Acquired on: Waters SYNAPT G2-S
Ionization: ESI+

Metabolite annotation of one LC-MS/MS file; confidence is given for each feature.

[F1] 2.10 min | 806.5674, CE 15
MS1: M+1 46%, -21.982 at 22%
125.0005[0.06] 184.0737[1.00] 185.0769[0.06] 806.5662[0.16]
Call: Likely formula C46H80NO8P ([M+H]+, ion C46H81NO8P+). Class: Glycerophospholipids. Confidence 0.94.
Peak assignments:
125.0005 C2H6O4P+
184.0737 C5H15NO4P+
806.5662 precursor

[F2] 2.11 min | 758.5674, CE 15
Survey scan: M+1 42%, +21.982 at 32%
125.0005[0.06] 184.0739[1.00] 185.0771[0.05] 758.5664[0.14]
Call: Fragments are those of a phosphatidylcholine. Mass fits PC 34:2, C42H80NO8P, as [M+H]+.
Peak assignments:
125.0005 C2H6O4P+
184.0739 C5H15NO4P+
758.5664 precursor

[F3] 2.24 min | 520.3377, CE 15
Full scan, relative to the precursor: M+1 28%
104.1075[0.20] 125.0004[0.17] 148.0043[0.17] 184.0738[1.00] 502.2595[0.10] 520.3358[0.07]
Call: Lipid: LPC 18:2 (C26H50NO7P, [M+H]+). The chain is known only by its carbons and double bonds.
Peak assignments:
104.1075 C5H14NO+
125.0004 C2H6O4P+
184.0738 C5H15NO4P+
520.3358 precursor

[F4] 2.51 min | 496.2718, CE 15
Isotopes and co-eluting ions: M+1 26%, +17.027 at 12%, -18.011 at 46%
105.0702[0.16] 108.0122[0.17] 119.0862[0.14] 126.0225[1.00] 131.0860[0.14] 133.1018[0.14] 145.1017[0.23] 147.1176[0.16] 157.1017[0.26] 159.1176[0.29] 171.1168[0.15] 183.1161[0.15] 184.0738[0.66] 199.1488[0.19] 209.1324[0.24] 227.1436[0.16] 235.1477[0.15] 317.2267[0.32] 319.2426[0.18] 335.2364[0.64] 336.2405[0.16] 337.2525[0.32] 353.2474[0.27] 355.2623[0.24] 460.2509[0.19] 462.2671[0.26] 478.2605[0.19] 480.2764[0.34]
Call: Precursor ion composition C26H42NO6S+; no structure assigned.
Peak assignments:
105.0702 C8H9+
108.0122 C2H6NO2S+
119.0862 C9H11+
126.0225 C2H8NO3S+
131.0860 C10H11+
133.1018 C10H13+
145.1017 C11H13+
147.1176 C11H15+
157.1017 C12H13+
159.1176 C12H15+
171.1168 C13H15+
184.0738 C9H12O4+•
199.1488 C15H19+
209.1324 C16H17+
227.1436 C16H19O+
235.1477 C18H19+
317.2267 C24H29+
319.2426 C24H31+
335.2364 C24H31O+
337.2525 C24H33O+
353.2474 C24H33O2+
460.2509 C26H38NO4S+ (loss of 2 H2O)

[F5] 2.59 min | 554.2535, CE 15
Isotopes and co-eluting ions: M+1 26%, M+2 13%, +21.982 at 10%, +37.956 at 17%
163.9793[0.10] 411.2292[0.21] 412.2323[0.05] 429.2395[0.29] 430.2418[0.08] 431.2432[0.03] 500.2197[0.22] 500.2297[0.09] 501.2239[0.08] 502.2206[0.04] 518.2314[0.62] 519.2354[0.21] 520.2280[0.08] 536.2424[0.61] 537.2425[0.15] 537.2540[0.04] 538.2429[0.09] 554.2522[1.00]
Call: Ion C27H33FN7O5+; neutral C27H32FN7O5, RDBE 15; structure open.
Peak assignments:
500.2297 C25H31FN5O5+ (loss of C2H2N2)
518.2314 C27H29FN7O3+ (loss of 2 H2O)
536.2424 C27H31FN7O4+ (loss of H2O)
554.2522 precursor

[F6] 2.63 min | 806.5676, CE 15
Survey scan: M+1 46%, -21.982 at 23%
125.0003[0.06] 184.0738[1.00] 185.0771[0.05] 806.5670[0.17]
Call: Likely formula C46H80NO8P ([M+H]+, ion C46H81NO8P+). Class: Glycerophospholipids. Confidence 0.94.
Peak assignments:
125.0003 C2H6O4P+
184.0738 C5H15NO4P+
806.5670 precursor

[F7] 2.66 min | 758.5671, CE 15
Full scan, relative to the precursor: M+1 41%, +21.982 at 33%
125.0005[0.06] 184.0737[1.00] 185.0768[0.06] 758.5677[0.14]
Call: Fragments are those of a phosphatidylcholine. Mass fits PC 34:2, C42H80NO8P, as [M+H]+.
Peak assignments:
125.0005 C2H6O4P+
184.0737 C5H15NO4P+
758.5677 precursor

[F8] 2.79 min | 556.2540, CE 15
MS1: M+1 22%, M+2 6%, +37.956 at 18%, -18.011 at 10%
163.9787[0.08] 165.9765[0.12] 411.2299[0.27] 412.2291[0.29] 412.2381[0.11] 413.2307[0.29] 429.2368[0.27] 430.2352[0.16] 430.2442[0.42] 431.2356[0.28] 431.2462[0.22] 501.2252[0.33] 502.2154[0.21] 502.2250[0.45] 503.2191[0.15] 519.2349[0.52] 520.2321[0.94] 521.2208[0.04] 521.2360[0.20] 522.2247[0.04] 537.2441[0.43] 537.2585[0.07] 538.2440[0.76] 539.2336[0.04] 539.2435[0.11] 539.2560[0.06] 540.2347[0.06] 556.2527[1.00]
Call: Formula only (level 4): C30H36F2N3O3P, [M+H]+.
Peak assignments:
430.2352 C29H30F2N+
431.2462 C24H36N2O3P+
556.2527 precursor
